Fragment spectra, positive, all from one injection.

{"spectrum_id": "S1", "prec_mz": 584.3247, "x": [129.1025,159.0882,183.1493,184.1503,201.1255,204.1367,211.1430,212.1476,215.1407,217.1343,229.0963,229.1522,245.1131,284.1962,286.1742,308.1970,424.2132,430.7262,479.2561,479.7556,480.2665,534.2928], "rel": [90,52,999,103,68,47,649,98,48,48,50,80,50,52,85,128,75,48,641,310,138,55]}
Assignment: Unassigned. Elutes at 241 s.

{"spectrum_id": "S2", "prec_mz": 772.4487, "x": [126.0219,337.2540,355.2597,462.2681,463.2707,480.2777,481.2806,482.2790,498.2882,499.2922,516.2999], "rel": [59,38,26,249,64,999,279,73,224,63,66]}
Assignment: Not annotated. Elutes at 247 s.

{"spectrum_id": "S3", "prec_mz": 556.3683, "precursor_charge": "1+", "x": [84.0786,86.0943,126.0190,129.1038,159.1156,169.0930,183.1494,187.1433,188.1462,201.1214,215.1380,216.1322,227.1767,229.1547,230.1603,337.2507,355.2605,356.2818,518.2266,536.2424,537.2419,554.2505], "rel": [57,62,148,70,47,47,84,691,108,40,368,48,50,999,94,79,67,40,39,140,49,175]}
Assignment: Ion C27H50N5O7+, likely [M+H]+ of C27H49N5O7; structure open. Likely class: Polypeptides. Elutes at 250 s.
Peak formulas, by exact mass: 126.0190 C5H4NO3+; 159.1156 C12H15+; 183.1494 C10H19N2O+; 187.1433 C9H19N2O2+; 215.1380 C10H19N2O3+; 216.1322 C9H18N3O3+; 227.1767 C17H23+; 229.1547 C11H21N2O3+; 337.2507 C24H33O+; 355.2605 C24H35O2+

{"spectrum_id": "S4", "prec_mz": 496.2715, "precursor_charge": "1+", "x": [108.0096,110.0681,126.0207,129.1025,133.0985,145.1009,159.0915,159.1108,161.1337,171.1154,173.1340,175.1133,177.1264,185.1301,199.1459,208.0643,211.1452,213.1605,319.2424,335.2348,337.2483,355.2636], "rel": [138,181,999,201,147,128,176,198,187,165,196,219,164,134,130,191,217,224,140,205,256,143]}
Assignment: Ion formula C26H42NO6S+; adduct and structure open. Likely class: Steroids and steroid derivatives. Elutes at 259 s.
Peak formulas, by exact mass: 108.0096 C2H6NO2S+; 126.0207 C2H8NO3S+; 145.1009 C11H13+; 171.1154 C13H15+; 173.1340 C10H21S+; 175.1133 C9H19OS+; 177.1264 C12H17O+; 199.1459 C15H19+; 208.0643 C7H14NO4S+; 335.2348 C24H31O+

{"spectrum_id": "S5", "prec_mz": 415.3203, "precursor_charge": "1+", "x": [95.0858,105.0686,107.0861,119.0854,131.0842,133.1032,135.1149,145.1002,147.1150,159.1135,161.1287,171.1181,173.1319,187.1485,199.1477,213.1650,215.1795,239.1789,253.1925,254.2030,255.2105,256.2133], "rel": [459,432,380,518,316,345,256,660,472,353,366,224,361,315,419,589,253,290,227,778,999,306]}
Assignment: Ion formula C27H43O3+; adduct and structure open. Likely class: Steroids and steroid derivatives. Elutes at 333 s.
Peak formulas, by exact mass: 95.0858 C7H11+; 105.0686 C8H9+; 107.0861 C8H11+; 119.0854 C9H11+; 131.0842 C10H11+; 145.1002 C11H13+; 147.1150 C11H15+; 173.1319 C13H17+; 187.1485 C14H19+; 199.1477 C15H19+; 215.1795 C16H23+; 239.1789 C18H23+; 253.1925 C19H25+; 254.2030 C19H26+•; 255.2105 C19H27+

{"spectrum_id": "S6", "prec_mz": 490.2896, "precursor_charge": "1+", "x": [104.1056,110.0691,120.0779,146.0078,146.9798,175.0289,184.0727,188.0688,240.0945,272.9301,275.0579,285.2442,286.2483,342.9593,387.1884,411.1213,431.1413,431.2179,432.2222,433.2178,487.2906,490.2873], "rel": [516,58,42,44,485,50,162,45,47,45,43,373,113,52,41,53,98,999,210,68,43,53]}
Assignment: Tentative: LPC 14:0 (C22H46NO7P, [M+Na]+). The spectrum gives chain length, not branching or attachment site. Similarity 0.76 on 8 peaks. Elutes at 363 s.
Peak formulas, by exact mass: 104.1056 C5H14NO+; 285.2442 C20H31N+•; 387.1884 C17H33NaO6P+; 431.2179 C19H37NaO7P+ (C3H9N lost); 490.2873 precursor

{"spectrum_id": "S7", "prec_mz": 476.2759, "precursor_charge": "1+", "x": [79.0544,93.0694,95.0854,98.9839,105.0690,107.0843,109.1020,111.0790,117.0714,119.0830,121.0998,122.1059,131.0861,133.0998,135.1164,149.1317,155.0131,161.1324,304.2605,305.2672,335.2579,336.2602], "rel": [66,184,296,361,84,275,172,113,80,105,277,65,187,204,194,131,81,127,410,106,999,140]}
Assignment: lysophosphatidylethanolamine; LPE 18:3; C23H42NO7P; [M+H]+. Double-bond position and branching are not determined. Elutes at 364 s.
Peak formulas, by exact mass: 79.0544 C6H7+; 93.0694 C7H9+; 95.0854 C7H11+; 98.9839 H4O4P+; 105.0690 C8H9+; 107.0843 C8H11+; 109.1020 C8H13+; 111.0790 C7H11O+; 121.0998 C9H13+; 131.0861 C10H11+; 133.0998 C10H13+; 135.1164 C10H15+; 149.1317 C11H17+; 161.1324 C12H17+; 304.2605 C20H34NO+; 305.2672 C17H37O4+; 335.2579 C21H35O3+

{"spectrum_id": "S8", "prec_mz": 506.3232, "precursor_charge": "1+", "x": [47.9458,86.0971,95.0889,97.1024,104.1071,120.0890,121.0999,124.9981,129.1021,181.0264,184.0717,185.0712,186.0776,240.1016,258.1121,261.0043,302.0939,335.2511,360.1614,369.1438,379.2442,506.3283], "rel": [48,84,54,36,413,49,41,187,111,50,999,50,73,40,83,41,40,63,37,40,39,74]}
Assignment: lysophosphatidylcholine; LPC 17:2; C25H48NO7P; [M+H]+. Elutes at 371 s.
Peak formulas, by exact mass: 86.0971 C5H12N+; 104.1071 C5H14NO+; 121.0999 C9H13+; 124.9981 C2H6O4P+; 184.0717 C5H15NO4P+; 240.1016 C15H14NO2+; 258.1121 C15H16NO3+

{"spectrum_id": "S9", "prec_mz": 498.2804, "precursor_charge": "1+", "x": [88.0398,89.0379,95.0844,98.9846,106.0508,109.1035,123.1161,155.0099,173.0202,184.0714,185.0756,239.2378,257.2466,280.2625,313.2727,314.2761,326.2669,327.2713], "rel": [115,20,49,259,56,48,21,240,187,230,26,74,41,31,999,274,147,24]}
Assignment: Ion formula C22H45NO9P+; adduct and structure open. Likely class: Glycerophospholipids. Elutes at 390 s.
Peak formulas, by exact mass: 88.0398 C3H6NO2+; 95.0844 C7H11+; 98.9846 H4O4P+; 155.0099 C3H8O5P+; 173.0202 C3H10O6P+; 184.0714 C5H15NO4P+; 257.2466 C16H33O2+; 313.2727 C19H37O3+; 326.2669 C19H36NO3+

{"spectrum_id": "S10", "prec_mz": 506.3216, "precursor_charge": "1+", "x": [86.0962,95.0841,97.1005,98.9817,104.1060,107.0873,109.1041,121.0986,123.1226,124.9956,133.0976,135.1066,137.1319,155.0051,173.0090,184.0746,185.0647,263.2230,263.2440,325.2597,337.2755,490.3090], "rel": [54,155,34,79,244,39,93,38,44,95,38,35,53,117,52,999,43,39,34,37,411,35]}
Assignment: Lipid LPE 20:2 (C25H48NO7P, [M+H]+); chains and positions are not fixed. Elutes at 391 s.
Peak formulas, by exact mass: 86.0962 C5H12N+; 95.0841 C7H11+; 104.1060 C5H14NO+; 137.1319 C10H17+; 184.0746 C12H10NO+; 337.2755 C24H35N+•

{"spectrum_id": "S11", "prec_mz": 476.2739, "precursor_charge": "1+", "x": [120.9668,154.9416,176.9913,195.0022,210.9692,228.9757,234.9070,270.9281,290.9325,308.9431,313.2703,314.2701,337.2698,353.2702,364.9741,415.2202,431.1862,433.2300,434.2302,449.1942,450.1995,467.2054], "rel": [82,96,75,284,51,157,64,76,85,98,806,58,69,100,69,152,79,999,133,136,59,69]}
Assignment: Tentative: LPE 16:0 (C21H44NO7P, [M+Na]+). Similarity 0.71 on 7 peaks. Elutes at 395 s.
Peak formulas, by exact mass: 120.9668 C2H2O4P+; 176.9913 C3H7NaO5P+; 195.0022 C3H9NaO6P+; 313.2703 C19H37O3+; 415.2202 C19H37NaO6P+ (C2H7NO lost); 433.2300 C19H39NaO7P+ (C2H5N lost)

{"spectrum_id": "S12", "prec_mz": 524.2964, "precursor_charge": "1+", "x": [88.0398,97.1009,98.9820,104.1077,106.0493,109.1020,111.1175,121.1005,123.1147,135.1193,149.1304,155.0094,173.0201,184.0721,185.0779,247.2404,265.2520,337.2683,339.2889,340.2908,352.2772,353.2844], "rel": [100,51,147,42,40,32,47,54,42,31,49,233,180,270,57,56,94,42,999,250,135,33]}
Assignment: Tentative: LPS 18:1 (C24H46NO9P, [M+H]+). Belongs to lysophosphatidylserine. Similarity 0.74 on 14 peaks. Elutes at 399 s.
Peak formulas, by exact mass: 88.0398 C3H6NO2+; 106.0493 C3H8NO3+; 121.1005 C9H13+; 155.0094 C3H8O5P+; 173.0201 C3H10O6P+; 265.2520 C18H33O+; 339.2889 C21H39O3+

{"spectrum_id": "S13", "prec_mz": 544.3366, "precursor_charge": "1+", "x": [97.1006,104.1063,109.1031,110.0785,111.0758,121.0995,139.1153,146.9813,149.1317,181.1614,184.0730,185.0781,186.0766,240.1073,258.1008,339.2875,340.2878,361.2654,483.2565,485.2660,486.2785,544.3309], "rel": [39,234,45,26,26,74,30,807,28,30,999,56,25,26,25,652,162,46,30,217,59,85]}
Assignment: Ion formula C26H52NNaO7P+; adduct and structure open. Likely class: Glycerophospholipids. Elutes at 405 s.
Peak formulas, by exact mass: 104.1063 C5H14NO+; 146.9813 C2H5NaO4P+; 544.3309 precursor

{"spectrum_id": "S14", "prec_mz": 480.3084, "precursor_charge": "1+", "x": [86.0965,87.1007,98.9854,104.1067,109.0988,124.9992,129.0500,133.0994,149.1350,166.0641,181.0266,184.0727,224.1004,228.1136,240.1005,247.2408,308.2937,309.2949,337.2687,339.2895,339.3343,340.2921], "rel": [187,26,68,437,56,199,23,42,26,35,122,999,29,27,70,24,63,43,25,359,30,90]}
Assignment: Ion formula C23H47NO7P+; adduct and structure open. Likely class: Glycerophospholipids. Elutes at 412 s.
Peak formulas, by exact mass: 86.0965 C5H12N+; 104.1067 C5H14NO+; 124.9992 C2H6O4P+; 133.0994 C10H13+; 184.0727 C5H15NO4P+; 308.2937 C20H38NO+; 339.2895 C21H39O3+

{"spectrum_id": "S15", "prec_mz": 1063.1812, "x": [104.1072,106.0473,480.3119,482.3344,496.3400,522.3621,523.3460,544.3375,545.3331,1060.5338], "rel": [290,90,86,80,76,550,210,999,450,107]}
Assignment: Unassigned. Elutes at 412 s.

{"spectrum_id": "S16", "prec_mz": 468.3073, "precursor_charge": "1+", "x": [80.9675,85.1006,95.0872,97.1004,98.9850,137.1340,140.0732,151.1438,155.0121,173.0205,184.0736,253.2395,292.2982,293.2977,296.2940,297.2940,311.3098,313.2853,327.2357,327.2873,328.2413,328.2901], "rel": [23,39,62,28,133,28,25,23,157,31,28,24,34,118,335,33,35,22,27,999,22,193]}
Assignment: Lipid: LPE 17:0 (C22H46NO7P, [M+H]+). Elutes at 414 s.
Peak formulas, by exact mass: 98.9850 H4O4P+; 296.2940 C19H38NO+; 327.2873 C20H39O3+

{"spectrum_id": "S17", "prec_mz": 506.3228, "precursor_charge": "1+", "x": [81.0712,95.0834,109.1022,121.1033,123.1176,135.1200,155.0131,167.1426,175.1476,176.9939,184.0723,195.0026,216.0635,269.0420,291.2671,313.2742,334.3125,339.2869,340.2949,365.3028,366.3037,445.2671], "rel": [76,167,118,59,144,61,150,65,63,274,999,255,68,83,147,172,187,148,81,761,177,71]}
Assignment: Ion formula C25H49NO7P+; adduct and structure open. Likely class: Glycerophospholipids. Elutes at 414 s.
Peak formulas, by exact mass: 167.1426 C11H19O+; 175.1476 C13H19+; 176.9939 C5H6O5P+; 184.0723 C5H15NO4P+; 291.2671 C20H35O+; 313.2742 C19H37O3+; 339.2869 C21H39O3+; 365.3028 C23H41O3+; 445.2671 C23H42O6P+ (C2H7NO lost)

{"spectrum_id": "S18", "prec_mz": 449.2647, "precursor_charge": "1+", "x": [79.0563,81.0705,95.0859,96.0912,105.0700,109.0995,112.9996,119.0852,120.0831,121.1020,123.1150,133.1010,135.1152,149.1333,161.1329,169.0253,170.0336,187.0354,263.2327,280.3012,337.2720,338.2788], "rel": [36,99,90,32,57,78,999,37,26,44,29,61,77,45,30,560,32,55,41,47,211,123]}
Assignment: Ion C22H42O7P+, likely [M+H]+ of C22H41O7P; structure open. Elutes at 424 s.
Structure candidates for C22H41O7P [M+H]+, most likely first: CCCCCC=CCC=CCCCCCCCC(=O)OCC(O)COP(=O)(O)OC 0.48; CCCCCC=CCC=CCCCCCCCC(=O)OC(CO)COP(=O)(O)OC (in silico) 0.05; other 0.47
Peak formulas, by exact mass: 81.0705 C6H9+; 95.0859 C7H11+; 105.0700 C8H9+; 109.0995 C8H13+; 112.9996 CH6O4P+; 133.1010 C10H13+; 135.1152 C10H15+; 169.0253 C4H10O5P+; 187.0354 C4H12O6P+; 337.2720 C21H37O3+

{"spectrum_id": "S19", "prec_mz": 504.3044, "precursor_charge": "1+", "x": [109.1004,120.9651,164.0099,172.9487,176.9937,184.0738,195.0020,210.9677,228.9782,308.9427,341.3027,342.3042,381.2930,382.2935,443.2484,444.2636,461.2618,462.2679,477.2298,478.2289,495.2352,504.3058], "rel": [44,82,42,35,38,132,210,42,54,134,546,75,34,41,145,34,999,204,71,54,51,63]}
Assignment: Tentative: LPE 18:0 (C23H48NO7P, [M+Na]+). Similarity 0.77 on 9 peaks. Elutes at 433 s.
Peak formulas, by exact mass: 195.0020 C3H9NaO6P+; 341.3027 C21H41O3+; 381.2930 C21H42NaO4+; 443.2484 C21H41NaO6P+ (C2H7NO lost); 461.2618 C21H43NaO7P+ (C2H5N lost); 504.3058 precursor

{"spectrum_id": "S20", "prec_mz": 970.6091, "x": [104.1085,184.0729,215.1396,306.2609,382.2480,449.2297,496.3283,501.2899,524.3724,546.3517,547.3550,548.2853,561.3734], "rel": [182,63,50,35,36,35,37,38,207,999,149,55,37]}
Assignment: Unknown. Elutes at 447 s.

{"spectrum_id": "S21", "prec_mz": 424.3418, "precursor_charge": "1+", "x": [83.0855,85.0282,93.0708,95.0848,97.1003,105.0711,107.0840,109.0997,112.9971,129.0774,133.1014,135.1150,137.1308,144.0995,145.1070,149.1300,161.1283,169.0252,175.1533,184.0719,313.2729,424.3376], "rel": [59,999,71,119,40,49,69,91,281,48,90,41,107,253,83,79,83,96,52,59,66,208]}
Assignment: Ion formula C25H46NO4+; adduct and structure open. Elutes at 449 s.
Peak formulas, by exact mass: 83.0855 C6H11+; 85.0282 C4H5O2+; 95.0848 C7H11+; 107.0840 C8H11+; 109.0997 C8H13+; 133.1014 C10H13+; 135.1150 C10H15+; 137.1308 C10H17+; 313.2729 C19H37O3+; 424.3376 precursor

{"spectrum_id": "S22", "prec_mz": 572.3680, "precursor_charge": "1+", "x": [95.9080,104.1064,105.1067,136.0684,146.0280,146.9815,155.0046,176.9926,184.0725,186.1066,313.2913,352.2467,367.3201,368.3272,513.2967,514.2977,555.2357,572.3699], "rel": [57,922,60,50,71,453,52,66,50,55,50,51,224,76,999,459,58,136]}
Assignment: Ion C28H56NNaO7P+, likely [M+Na]+ of C28H56NO7P; structure open. Likely class: Glycerophospholipids. Elutes at 451 s.
Peak formulas, by exact mass: 104.1064 C5H14NO+; 146.9815 C2H5NaO4P+; 367.3201 C23H43O3+; 513.2967 C25H47NaO7P+ (C3H9N lost); 572.3699 precursor

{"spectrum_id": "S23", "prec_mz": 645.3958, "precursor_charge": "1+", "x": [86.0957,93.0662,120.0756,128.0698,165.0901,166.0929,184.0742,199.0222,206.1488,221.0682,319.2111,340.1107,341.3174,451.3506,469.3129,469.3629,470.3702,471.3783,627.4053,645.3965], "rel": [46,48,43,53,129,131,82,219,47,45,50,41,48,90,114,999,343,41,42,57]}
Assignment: Ion C35H58NaO9+, likely [M+Na]+ of C35H58O9; structure open. Elutes at 451 s.
Peak formulas, by exact mass: 165.0901 C10H13O2+; 199.0222 C8H7O6+; 319.2111 C16H31O6+; 451.3506 C29H48NaO2+; 469.3629 C29H50NaO3+; 645.3965 precursor

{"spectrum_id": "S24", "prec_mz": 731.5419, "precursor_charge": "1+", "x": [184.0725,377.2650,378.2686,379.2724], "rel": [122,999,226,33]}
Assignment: Ion formula C42H76NaO8+; adduct and structure open. Elutes at 465 s.
Peak formulas, by exact mass: 184.0725 C9H12O4+•

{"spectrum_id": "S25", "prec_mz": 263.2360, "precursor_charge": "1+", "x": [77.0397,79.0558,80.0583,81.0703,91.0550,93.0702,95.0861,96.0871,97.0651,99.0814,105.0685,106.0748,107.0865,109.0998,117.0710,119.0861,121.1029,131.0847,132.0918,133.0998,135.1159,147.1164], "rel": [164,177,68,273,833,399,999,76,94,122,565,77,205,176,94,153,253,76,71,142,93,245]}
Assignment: Tentative composition C18H31O+. Elutes at 469 s.
Peak formulas, by exact mass: 81.0703 C6H9+; 91.0550 C7H7+; 93.0702 C7H9+; 95.0861 C7H11+; 97.0651 C6H9O+; 105.0685 C8H9+; 109.0998 C8H13+; 119.0861 C9H11+; 131.0847 C10H11+; 133.0998 C10H13+; 135.1159 C10H15+; 147.1164 C11H15+

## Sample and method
Source: Mus musculus
MS platform: maXis
Study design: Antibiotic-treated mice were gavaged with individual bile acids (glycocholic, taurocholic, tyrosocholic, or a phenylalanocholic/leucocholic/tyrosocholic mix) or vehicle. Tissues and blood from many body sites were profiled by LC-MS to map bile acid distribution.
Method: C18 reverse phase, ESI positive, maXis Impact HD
Treatment: gavage of Taurocholic acid
Health: healthy
Extract: methanol-water (7:3)
Background: antibiotic treated (ampicillin, vancomycin, neomycin, metronidazole)
Material: duodenum
Dataset: Antibiotic Mice All Tissue
